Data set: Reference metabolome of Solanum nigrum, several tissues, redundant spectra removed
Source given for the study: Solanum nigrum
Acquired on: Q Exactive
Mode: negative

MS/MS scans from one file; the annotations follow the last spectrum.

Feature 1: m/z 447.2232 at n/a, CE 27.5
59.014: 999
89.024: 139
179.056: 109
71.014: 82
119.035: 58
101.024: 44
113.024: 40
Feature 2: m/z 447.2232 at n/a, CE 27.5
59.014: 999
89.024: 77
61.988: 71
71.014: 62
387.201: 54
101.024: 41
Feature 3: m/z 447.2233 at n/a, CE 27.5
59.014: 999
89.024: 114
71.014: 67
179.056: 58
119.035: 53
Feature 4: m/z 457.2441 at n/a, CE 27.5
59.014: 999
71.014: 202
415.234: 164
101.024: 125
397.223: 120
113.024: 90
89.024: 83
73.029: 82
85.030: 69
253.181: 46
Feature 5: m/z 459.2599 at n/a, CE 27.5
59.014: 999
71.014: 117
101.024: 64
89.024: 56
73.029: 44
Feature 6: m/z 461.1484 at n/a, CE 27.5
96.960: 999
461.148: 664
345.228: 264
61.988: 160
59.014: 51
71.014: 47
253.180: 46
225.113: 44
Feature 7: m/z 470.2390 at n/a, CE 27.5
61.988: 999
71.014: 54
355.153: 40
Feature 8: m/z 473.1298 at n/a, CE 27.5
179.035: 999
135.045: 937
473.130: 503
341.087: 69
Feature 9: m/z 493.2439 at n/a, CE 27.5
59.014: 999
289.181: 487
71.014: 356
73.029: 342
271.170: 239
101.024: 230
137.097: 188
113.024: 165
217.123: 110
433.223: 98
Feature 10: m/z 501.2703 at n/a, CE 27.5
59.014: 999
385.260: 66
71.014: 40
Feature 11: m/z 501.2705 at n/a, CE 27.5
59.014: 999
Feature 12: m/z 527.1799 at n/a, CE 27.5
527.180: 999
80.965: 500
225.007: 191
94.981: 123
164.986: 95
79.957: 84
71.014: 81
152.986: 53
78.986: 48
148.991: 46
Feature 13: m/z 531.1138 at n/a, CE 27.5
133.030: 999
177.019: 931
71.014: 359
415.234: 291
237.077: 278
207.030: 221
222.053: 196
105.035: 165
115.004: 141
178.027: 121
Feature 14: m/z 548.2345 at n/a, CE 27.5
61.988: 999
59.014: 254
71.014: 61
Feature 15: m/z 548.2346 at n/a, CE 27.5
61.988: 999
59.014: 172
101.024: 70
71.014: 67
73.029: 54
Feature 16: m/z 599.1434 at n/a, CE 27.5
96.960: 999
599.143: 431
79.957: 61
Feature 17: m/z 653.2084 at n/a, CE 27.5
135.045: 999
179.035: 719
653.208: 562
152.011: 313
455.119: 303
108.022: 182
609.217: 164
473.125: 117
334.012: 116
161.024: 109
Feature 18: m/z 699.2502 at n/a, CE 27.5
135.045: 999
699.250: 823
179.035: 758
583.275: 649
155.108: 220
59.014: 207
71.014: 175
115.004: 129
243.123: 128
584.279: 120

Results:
1 (447.2232): The ion is C21H35O10-. Likely class: Prenol lipids.
Peaks: 179.056 C6H11O6- | 119.035 C4H7O4- | 113.024 C5H5O3- | 101.024 C4H5O3- | 89.024 C3H5O3- | 71.014 C3H3O2- | 59.014 C2H3O2-
2 (447.2232): The ion is C21H35O10-. Likely class: Prenol lipids.
Peaks: 101.024 C4H5O3- | 89.024 C3H5O3- | 71.014 C3H3O2- | 59.014 C2H3O2-
3 (447.2233): The ion is C21H35O10-. Likely class: Prenol lipids.
Peaks: 179.056 C6H11O6- | 119.035 C4H7O4- | 89.024 C3H5O3- | 71.014 C3H3O2- | 59.014 C2H3O2-
4 (457.2441): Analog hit: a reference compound | CC1=CC2C(CC1OC1OC(CO)C(O)C(O)C1O)C(C)CC(=O)C2C(C)C | [M+HCOO]- | delta +14.0157 | +CH2. Formula C22H36O7, [M+HCOO]-. Most simply one more CH2 (methylated form or homolog), position undetermined. Treat the relationship as a lead only.
Peaks: 113.024 C5H5O3- | 101.024 C4H5O3- | 89.024 C3H5O3- | 85.030 C4H5O2- | 73.029 C3H5O2- | 71.014 C3H3O2- | 59.014 C2H3O2-
5 (459.2599): The ion is C23H39O9-.
Peaks: 101.024 C4H5O3- | 89.024 C3H5O3- | 73.029 C3H5O2- | 71.014 C3H3O2- | 59.014 C2H3O2-
6 (461.1484): No annotation.
7 (470.2390): No annotation.
8 (473.1298): C20H25O13-; most likely C20H26O13 as [M-H]-. No structure assigned. Likely class: Organooxygen compounds.
Peaks: 473.130 C20H25O13- (precursor) | 179.035 C9H7O4- | 135.045 C8H7O2-
9 (493.2439): C26H37O9-; most likely C26H38O9 as [M-H]-. No structure assigned.
Peaks: 289.181 C18H25O3- | 217.123 C14H17O2- | 137.097 C9H13O- | 113.024 C5H5O3- | 101.024 C4H5O3- | 73.029 C3H5O2- | 71.014 C3H3O2- | 59.014 C2H3O2-
10 (501.2703): The ion is best explained as C25H41O10-.
Peaks: 385.260 C21H37O6- loss of C4H4O4 | 71.014 C3H3O2- | 59.014 C2H3O2-
11 (501.2705): The ion is best explained as C25H41O10-.
Peaks: 59.014 C2H3O2-
12 (527.1799): C21H35O13S-; most likely C21H36O13S as [M-H]-. No structure assigned.
Peaks: 527.180 C21H35O13S- (precursor) | 225.007 C6H9O7S- | 164.986 C4H5O5S- | 152.986 C3H5O5S- | 148.991 C4H5O4S- | 94.981 CH3O3S- | 80.965 HO3S- | 78.986 CH3O2S- | 71.014 C3H3O2-
13 (531.1138): C25H23O13-; most likely C25H24O13 as [M-H]-. No structure assigned.
Peaks: 237.077 C12H13O5- | 222.053 C11H10O5-• | 207.030 C10H7O5- | 178.027 C9H6O4-• | 177.019 C9H5O4- | 133.030 C8H5O2- | 115.004 C4H3O4- | 105.035 C7H5O- | 71.014 C3H3O2-
14 (548.2345): Tentative composition C24H38NO13-.
Peaks: 71.014 C3H3O2- | 59.014 C2H3O2-
15 (548.2346): Tentative composition C24H38NO13-.
Peaks: 101.024 C4H5O3- | 73.029 C3H5O2- | 71.014 C3H3O2- | 59.014 C2H3O2-
16 (599.1434): C26H31O14S-; most likely C26H32O14S as [M-H]-. No structure assigned.
Peaks: 599.143 C26H31O14S- (precursor) | 96.960 HO4S-
17 (653.2084): C30H37O16-; most likely C30H38O16 as [M-H]-. No structure assigned.
Peaks: 653.208 C30H37O16- (precursor) | 473.125 C27H21O8- loss of C3H16O8 | 455.119 C20H23O12- loss of C10H14O4 | 179.035 C9H7O4- | 161.024 C9H5O3- | 152.011 C7H4O4-• | 135.045 C8H7O2- | 108.022 C6H4O2-•
18 (699.2502): C32H43O17-; most likely C32H44O17 as [M-H]-. No structure assigned.
Peaks: 699.250 C32H43O17- (precursor) | 179.035 C9H7O4- | 155.108 C9H15O2- | 135.045 C8H7O2- | 115.004 C4H3O4- | 71.014 C3H3O2- | 59.014 C2H3O2-
